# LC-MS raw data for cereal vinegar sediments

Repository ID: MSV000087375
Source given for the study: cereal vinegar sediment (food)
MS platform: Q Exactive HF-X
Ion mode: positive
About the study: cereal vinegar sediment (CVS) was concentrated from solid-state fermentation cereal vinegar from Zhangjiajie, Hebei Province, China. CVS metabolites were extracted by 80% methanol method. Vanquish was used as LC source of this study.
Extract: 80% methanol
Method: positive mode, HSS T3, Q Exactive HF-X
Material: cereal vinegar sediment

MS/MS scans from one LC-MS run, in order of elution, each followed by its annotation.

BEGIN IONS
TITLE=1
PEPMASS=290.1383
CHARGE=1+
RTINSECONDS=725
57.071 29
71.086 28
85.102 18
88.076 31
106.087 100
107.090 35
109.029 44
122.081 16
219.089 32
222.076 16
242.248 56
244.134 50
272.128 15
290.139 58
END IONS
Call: Peaks explained: 244.134 C15H18NO2+, 106.087 C4H12NO2+. The ion is C16H20NO4+. (p = 0.96)

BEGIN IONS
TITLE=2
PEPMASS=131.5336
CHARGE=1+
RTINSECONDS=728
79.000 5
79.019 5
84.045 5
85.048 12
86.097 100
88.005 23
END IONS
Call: No annotation.

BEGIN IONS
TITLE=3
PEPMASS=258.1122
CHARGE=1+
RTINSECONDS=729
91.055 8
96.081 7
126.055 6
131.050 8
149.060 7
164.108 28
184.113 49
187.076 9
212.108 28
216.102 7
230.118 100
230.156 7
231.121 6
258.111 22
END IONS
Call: Peaks explained: 230.118 C14H16NO2+, 184.113 C13H14N+. Ion C15H16NO3+, likely [M+H]+ of C15H15NO3; structure open. (p = 0.85)
